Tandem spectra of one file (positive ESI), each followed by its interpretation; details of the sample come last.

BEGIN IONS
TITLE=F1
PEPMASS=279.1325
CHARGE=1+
70.065 199 C4H8N+
72.081 305 C4H10N+
81.033 42
84.044 40
84.081 172 C5H10N+
86.096 120 C5H12N+
91.054 59 C7H7+
114.055 52 C5H8NO2+
116.071 908 C5H10NO2+
117.074 55
119.049 51 C8H7O+
120.081 290 C8H10N+
128.071 52
129.102 46
130.086 85
131.058 57
132.066 45 C5H10NO3+
132.081 42 C9H10N+
136.076 999 C8H10NO+
137.079 79
166.086 43 C9H12NO2+
175.087 48
177.102 56
180.065 49
182.081 48
200.071 65
234.112 162 C13H16NO3+ loss of CH3NO
244.080 40
246.076 41
262.106 65 C14H16NO4+ loss of NH3
279.133 169 precursor
END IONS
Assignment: Tentative: tyrosyl-proline (C14H18N2O4, [M+H]+), NC(Cc1ccc(O)cc1)C(=O)N1CCCC1C(=O)O, or a close isomer. Belongs to Carboxylic acids and derivatives. tR 0.8 min.

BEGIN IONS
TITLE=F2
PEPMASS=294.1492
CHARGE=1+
69.070 65 C5H9+
70.065 314 C4H8N+
72.081 192 C4H10N+
81.034 56 C5H5O+
83.060 110
84.044 162 C4H6NO+
84.081 645 C5H10N+
85.029 67 C4H5O2+
86.096 999 C5H12N+
88.039 141 C3H6NO2+
102.055 55 C4H8NO2+
110.071 102
114.066 86
116.071 91 C5H10NO2+
120.081 638 C8H10N+
126.055 60 C6H8NO2+
127.040 67
129.102 275
130.086 243 C6H12NO2+
132.104 63
136.076 61 C8H10NO+
138.055 145 C7H8NO2+
144.066 64
144.102 107 C7H14NO2+
145.063 55
147.113 73
166.086 135 C9H12NO2+
182.084 55
210.112 77
230.139 155
231.116 93 C18H15+ loss of CH5NO2
258.133 125
275.150 54
276.141 274 C19H18NO+ loss of H2O
277.116 96
294.148 86 precursor
END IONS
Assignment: Formula C19H19NO2 ([M+H]+), rings plus double bonds: 11. No structure assigned. tR 0.8 min.

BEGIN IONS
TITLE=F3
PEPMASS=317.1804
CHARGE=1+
70.065 200 C4H8N+
72.081 401 C4H10N+
75.055 74 C2H7N2O+
84.044 172 C4H6NO+
84.081 269 C5H10N+
86.096 999 C5H12N+
87.055 70 C3H7N2O+
102.055 97 C4H8NO2+
109.076 65 C6H9N2+
110.061 65 C6H8NO+
114.066 86 C4H8N3O+
116.071 138 C5H10NO2+
124.039 106 C6H6NO2+
126.057 119
129.102 131 C6H13N2O+
130.050 80 C5H8NO3+
130.087 90 C6H12NO2+
132.102 283 C6H14NO2+
133.063 60
141.066 363 C6H9N2O2+
143.118 183 C7H15N2O+
148.061 64 C5H10NO4+
157.134 96 C8H17N2O+
158.092 236 C6H12N3O2+
159.076 242 C6H11N2O3+
169.061 107 C7H9N2O3+
171.149 84 C9H19N2O+
173.128 171 C8H17N2O2+
185.165 114 C10H21N2O+
186.088 216 C7H12N3O3+
187.074 163
189.124 88 C8H17N2O3+
201.124 155 C9H17N2O3+
211.087 140
254.150 59 C12H20N3O3+ loss of CH5NO2
301.123 182
END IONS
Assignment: C13H25N4O5+; most likely C13H24N4O5 as [M+H]+. No structure assigned. Estimated probability 0.96. tR 0.8 min.

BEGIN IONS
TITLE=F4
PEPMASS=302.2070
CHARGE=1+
70.065 89 C4H8N+
72.081 395 C4H10N+
84.081 171 C5H10N+
86.096 999 C5H12N+
87.100 49
102.091 48 C5H12NO+
110.071 41 C5H8N3+
114.066 44 C4H8N3O+
116.071 81 C5H10NO2+
120.081 49 C8H10N+
127.050 157 C5H7N2O2+
129.102 55 C6H13N2O+
130.086 55 C6H12NO2+
132.066 96 C5H10NO3+
132.102 159 C6H14NO2+
143.118 76 C7H15N2O+
145.061 54 C5H9N2O3+
159.113 92 C7H15N2O2+
173.056 64 C6H9N2O4+
185.165 448 C10H21N2O+
186.169 59
189.124 56 C8H17N2O3+
203.139 58 C9H19N2O3+ loss of C5H9NO
213.160 163 C11H21N2O2+ loss of C3H7NO2
END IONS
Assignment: C14H28N3O4+; most likely C14H27N3O4 as [M+H]+. No structure assigned. Class: Polypeptides. Estimated probability 0.99. tR 0.8 min.
Structure candidates for C14H27N3O4 [M+H]+, most likely first: Ile-Val-Ala, CCC(C)C(N)C(=O)NC(C(=O)NC(C)C(=O)O)C(C)C: 6%; Val-Ile-Ala, CCC(C)C(NC(=O)C(N)C(C)C)C(=O)NC(C)C(=O)O: 4%; none of these: 90%

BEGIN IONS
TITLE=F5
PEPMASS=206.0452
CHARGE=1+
70.065 52
80.050 125
84.081 127
86.096 53
108.044 999 C6H6NO+ loss of C4H2O3
109.048 77
120.081 56
134.060 45 C8H8NO+ loss of C2O3
146.045 42
146.060 74
160.039 111 C9H6NO2+ loss of CH2O2
162.055 504 C9H8NO2+ loss of CO2
178.050 253 C9H8NO3+ loss of CO
179.054 40
190.050 98
206.045 254 precursor
END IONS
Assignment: Ion formula C10H8NO4+; adduct and structure open. Estimated probability 0.99. tR 0.8 min.

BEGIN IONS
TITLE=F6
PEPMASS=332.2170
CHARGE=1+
70.065 54 C4H8N+
72.081 321 C4H10N+
84.081 157 C5H10N+
86.096 999 C5H12N+
87.101 53
114.066 120 C4H8N3O+
129.104 64
130.086 53 C6H12NO2+
132.102 70 C6H14NO2+
157.134 40 C8H17N2O+
185.165 419 C10H21N2O+
186.168 56
199.181 77 C11H23N2O+
201.127 53 C14H17O+
213.160 160 C11H21N2O2+
215.139 47 C10H19N2O3+
219.134 46 C9H19N2O4+
END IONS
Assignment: C15H30N3O5+; most likely C15H29N3O5 as [M+H]+. No structure assigned. Estimated probability 0.98. tR 0.8 min.
Structure candidates for C15H29N3O5 [M+H]+, most likely first: Leu-Val-Thr, CC(C)CC(N)C(=O)NC(C(=O)NC(C(=O)O)C(C)O)C(C)C: 9%; Ile-Val-Thr, CCC(C)C(N)C(=O)NC(C(=O)NC(C(=O)O)C(C)O)C(C)C: 3%; none of these: 88%

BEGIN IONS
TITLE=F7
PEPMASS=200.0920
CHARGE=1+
69.070 94 C5H9+
70.065 185 C4H8N+
72.081 153 C4H10N+
74.097 263
82.066 75 C5H8N+
84.081 349 C5H10N+
86.096 309 C5H12N+
93.071 64 C7H9+
99.045 64 C5H7O2+
100.077 109 C5H10NO+
109.065 69 C7H9O+ loss of C2H5NO3
112.076 78 C6H10NO+ loss of C3H4O3
114.066 999
120.081 71 C8H10N+ loss of CH4O4
126.091 136 C7H12NO+ loss of C2H2O3
128.071 74 C6H10NO2+ loss of C3H4O2
128.145 62
128.951 138
129.102 101
130.086 80 C6H12NO2+ loss of C3H2O2
136.076 100 C8H10NO+ loss of CH2O2 + H2O
137.060 159 C8H9O2+ loss of CH5NO2
137.096 104
140.071 89 C7H10NO2+ loss of C2H4O2
146.961 71
154.086 715 C8H12NO2+ loss of CH2O2
155.071 111 C8H11O3+ loss of CH3NO
156.067 95
156.104 103
164.071 68 C9H10NO2+ loss of 2 H2O
182.048 161
182.084 255
183.051 62
183.067 81
184.097 87
200.091 176 precursor
END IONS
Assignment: Ion formula C9H14NO4+; adduct and structure open. Estimated probability 1.00. tR 0.9 min.
Structure candidates for C9H13NO4 [M+H]+, most likely first: 1-(2-oxopropanoyl)piperidine-2-carboxylic acid, CC(=O)C(=O)N1CCCCC1C(=O)O: 13%; none of these: 87%

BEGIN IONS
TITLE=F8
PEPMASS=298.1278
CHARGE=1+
70.065 232 C4H8N+
84.081 247 C5H10N+
86.096 204 C5H12N+
87.044 172 C4H7O2+
116.071 105 C5H10NO2+
120.081 397 C8H10N+
130.087 97 C6H12NO2+
131.059 155
132.081 156 C9H10N+
144.081 109 C10H10N+
156.080 98 C11H10N+
160.078 96
166.088 136
178.086 289 C10H12NO2+
192.029 628
194.081 400 C10H12NO3+
216.105 114
218.045 147 C11H8NO4+ loss of C3H12O2
221.092 348
222.076 775 C11H12NO4+ loss of C3H8O2
232.061 225 C12H10NO4+ loss of C2H10O2
234.112 795 C13H16NO3+ loss of CH2O2 + H2O
235.116 134
236.092 184 C12H14NO4+ loss of C2H6O2
239.102 314
244.060 210
246.076 335 C13H12NO4+ loss of CH8O2
252.127 98
262.075 549
262.111 460
263.078 108
263.112 131
264.086 656 C13H14NO5+ loss of CH6O
280.087 155
280.117 999 C14H18NO5+ loss of H2O
281.121 208
END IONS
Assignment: C14H20NO6+; most likely C14H19NO6 as [M+H]+. No structure assigned. Estimated probability 0.94. tR 0.9 min.

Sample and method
Source: Mus musculus
MS platform: Q-Exactive
Preparation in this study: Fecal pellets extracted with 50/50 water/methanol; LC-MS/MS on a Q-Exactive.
Run details: genotype: LDLR knockout; medium: high-fat diet; time: collection 1; dose: 4 weeks; setting: In chamber; extract: 50/50 water/methanol; latitude and longitude as deposited: 32.84 N, 117.26 W; material: feces; cage: 10; treatment: intermittent hypoxia (IHH)
Project: Mouse Fecal Metabolites
